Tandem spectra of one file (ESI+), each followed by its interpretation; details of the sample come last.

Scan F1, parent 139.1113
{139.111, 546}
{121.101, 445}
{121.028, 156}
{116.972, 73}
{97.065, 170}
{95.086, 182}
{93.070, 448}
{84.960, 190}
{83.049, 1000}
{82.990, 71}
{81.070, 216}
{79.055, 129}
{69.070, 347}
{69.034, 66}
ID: Composition C9H15O+; not identified further. Confidence 1.00. Retention 289 s.
Peak assignments: 69.034: C4H5O+ loss of C5H10; 69.070: C5H9+ loss of C4H6O; 79.055: C6H7+ loss of C3H8O; 81.070: C6H9+ loss of C3H6O; 83.049: C5H7O+ loss of C4H8; 93.070: C7H9+ loss of C2H6O; 95.086: C7H11+ loss of C2H4O; 97.065: C6H9O+ loss of C3H6; 121.101: C9H13+ loss of H2O; 139.111: precursor

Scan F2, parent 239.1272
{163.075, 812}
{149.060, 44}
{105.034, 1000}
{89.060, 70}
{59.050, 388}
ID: Likely formula C13H18O4 ([M+H]+, ion C13H19O4+). Confidence 0.98. Retention 290 s.
Possible structures for C13H18O4 [M+H]+ (probability): 14% 2-[2-(2-methoxyethoxy)ethoxy]-1-phenylethanone, COCCOCCOCC(=O)c1ccccc1; 9% 1-(2-hydroxypropoxy)propan-2-yl benzoate, CC(O)COCC(C)OC(=O)c1ccccc1; 77% none of these
Peak assignments: 59.050: C3H7O+ loss of C10H12O3; 89.060: C4H9O2+ loss of C9H10O2; 105.034: C7H5O+ loss of C6H14O3; 149.060: C9H9O2+ loss of C4H10O2; 163.075: C10H11O2+ loss of C3H8O2

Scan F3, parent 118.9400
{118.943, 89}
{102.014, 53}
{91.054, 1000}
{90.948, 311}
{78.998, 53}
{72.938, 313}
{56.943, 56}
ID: No annotation. Retention 290 s.

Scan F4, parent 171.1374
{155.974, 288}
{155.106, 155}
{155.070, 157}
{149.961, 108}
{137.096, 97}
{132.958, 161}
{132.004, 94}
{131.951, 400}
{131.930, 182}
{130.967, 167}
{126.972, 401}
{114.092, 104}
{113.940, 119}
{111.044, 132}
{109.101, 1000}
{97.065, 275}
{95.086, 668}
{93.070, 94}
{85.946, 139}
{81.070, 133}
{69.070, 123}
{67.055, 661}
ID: Likely formula C10H18O2 ([M+H]+, ion C10H19O2+). Confidence 0.97. Retention 292 s.
Peak assignments: 67.055: C5H7+ loss of C5H12O2; 69.070: C5H9+ loss of C5H10O2; 81.070: C6H9+ loss of C4H10O2; 93.070: C7H9+ loss of C3H10O2; 95.086: C7H11+ loss of C3H8O2; 97.065: C6H9O+ loss of C4H10O; 109.101: C8H13+ loss of C2H6O2; 137.096: C9H13O+ loss of CH6O; 155.106: C9H15O2+ loss of CH4

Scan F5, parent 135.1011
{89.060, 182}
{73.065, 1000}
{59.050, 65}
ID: Composition C6H15O3+; not identified further. Confidence 1.00. Retention 292 s.
Peak assignments: 59.050: C3H7O+ loss of C3H8O2; 73.065: C4H9O+ loss of C2H6O2; 89.060: C4H9O2+ loss of C2H6O

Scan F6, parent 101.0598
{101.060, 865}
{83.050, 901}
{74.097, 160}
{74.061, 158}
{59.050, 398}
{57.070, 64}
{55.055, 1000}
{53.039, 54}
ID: Composition C5H9O2+; not identified further. Confidence 1.00. Retention 292 s.
Peak assignments: 53.039: C4H5+ loss of CH4O2; 55.055: C4H7+ loss of CH2O2; 57.070: C4H9+ loss of CO2; 59.050: C3H7O+ loss of C2H2O; 83.050: C5H7O+ loss of H2O; 101.060: precursor

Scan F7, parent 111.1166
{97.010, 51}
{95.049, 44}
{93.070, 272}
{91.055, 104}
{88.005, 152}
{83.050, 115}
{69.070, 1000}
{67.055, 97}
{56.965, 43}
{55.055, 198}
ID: Composition C8H15+; not identified further. Confidence 1.00. Retention 297 s.
Peak assignments: 55.055: C4H7+ loss of C4H8; 67.055: C5H7+ loss of C3H8; 69.070: C5H9+ loss of C3H6

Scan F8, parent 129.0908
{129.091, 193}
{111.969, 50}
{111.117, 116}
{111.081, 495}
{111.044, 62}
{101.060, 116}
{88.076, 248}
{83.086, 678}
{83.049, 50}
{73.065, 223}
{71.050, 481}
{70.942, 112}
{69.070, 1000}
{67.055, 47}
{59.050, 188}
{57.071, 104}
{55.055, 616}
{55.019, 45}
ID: Likely formula C7H12O2 ([M+H]+, ion C7H13O2+). Confidence 0.92. Retention 297 s.
Peak assignments: 55.019: C3H3O+ loss of C4H10O; 55.055: C4H7+ loss of C3H6O2; 57.071: C4H9+ loss of C3H4O2; 59.050: C3H7O+ loss of C4H6O; 67.055: C5H7+ loss of C2H6O2; 69.070: C5H9+ loss of C2H4O2; 71.050: C4H7O+ loss of C3H6O; 73.065: C4H9O+ loss of C3H4O; 83.049: C5H7O+ loss of C2H6O; 83.086: C6H11+ loss of CH2O2; 101.060: C5H9O2+ loss of C2H4; 111.081: C7H11O+ loss of H2O; 129.091: precursor

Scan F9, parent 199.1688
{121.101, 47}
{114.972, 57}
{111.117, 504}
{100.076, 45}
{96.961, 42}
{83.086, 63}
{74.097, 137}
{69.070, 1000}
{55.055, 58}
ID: Likely formula C12H22O2 ([M+H]+, ion C12H23O2+). Confidence 0.90. Retention 298 s.
Peak assignments: 55.055: C4H7+ loss of C8H16O2; 69.070: C5H9+ loss of C7H14O2; 83.086: C6H11+ loss of C6H12O2; 111.117: C8H15+ loss of C4H8O2; 121.101: C9H13+ loss of C3H10O2

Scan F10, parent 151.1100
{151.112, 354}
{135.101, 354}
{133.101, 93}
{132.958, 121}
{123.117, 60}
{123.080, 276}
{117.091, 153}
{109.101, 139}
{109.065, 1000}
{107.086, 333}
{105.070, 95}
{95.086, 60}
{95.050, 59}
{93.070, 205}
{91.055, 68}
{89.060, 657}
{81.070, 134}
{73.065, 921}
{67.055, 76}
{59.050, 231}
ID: Composition C10H15O+; not identified further. Confidence 0.92. Retention 299 s.
Peak assignments: 59.050: C3H7O+ loss of C7H8; 67.055: C5H7+ loss of C5H8O; 73.065: C4H9O+ loss of C6H6; 81.070: C6H9+ loss of C4H6O; 91.055: C7H7+ loss of C3H8O; 93.070: C7H9+ loss of C3H6O; 95.050: C6H7O+ loss of C4H8; 95.086: C7H11+ loss of C3H4O; 105.070: C8H9+ loss of C2H6O; 107.086: C8H11+ loss of C2H4O; 109.065: C7H9O+ loss of C3H6; 109.101: C8H13+ loss of C2H2O; 123.080: C8H11O+ loss of C2H4; 123.117: C9H15+ loss of CO; 133.101: C10H13+ loss of H2O; 151.112: precursor

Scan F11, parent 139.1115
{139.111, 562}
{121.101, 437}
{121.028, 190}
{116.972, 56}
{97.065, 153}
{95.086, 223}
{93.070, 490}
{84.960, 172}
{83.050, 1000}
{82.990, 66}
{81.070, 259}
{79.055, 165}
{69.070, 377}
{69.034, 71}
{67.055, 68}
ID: Composition C9H15O+; not identified further. Confidence 1.00. Retention 299 s.
Peak assignments: 67.055: C5H7+ loss of C4H8O; 69.034: C4H5O+ loss of C5H10; 69.070: C5H9+ loss of C4H6O; 79.055: C6H7+ loss of C3H8O; 81.070: C6H9+ loss of C3H6O; 83.050: C5H7O+ loss of C4H8; 93.070: C7H9+ loss of C2H6O; 95.086: C7H11+ loss of C2H4O; 97.065: C6H9O+ loss of C3H6; 121.101: C9H13+ loss of H2O; 139.111: precursor

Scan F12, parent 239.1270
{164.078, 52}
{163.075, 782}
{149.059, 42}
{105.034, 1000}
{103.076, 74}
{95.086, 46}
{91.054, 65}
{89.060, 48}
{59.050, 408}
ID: Likely formula C13H18O4 ([M+H]+, ion C13H19O4+). Confidence 0.99. Retention 301 s.
Possible structures for C13H18O4 [M+H]+ (probability): 14% 2-[2-(2-methoxyethoxy)ethoxy]-1-phenylethanone, COCCOCCOCC(=O)c1ccccc1; 9% 1-(2-hydroxypropoxy)propan-2-yl benzoate, CC(O)COCC(C)OC(=O)c1ccccc1; 77% none of these
Peak assignments: 59.050: C3H7O+ loss of C10H12O3; 89.060: C4H9O2+ loss of C9H10O2; 91.054: C7H7+ loss of C6H12O4; 95.086: C7H11+ loss of C6H8O4; 103.076: C5H11O2+ loss of C8H8O2; 105.034: C7H5O+ loss of C6H14O3; 149.059: C9H9O2+ loss of C4H10O2; 163.075: C10H11O2+ loss of C3H8O2

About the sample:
Listed for the study as a whole: Bacteria, Fungi
Acquired on: Q Exactive Plus
Material: building material coupon swab
Setting: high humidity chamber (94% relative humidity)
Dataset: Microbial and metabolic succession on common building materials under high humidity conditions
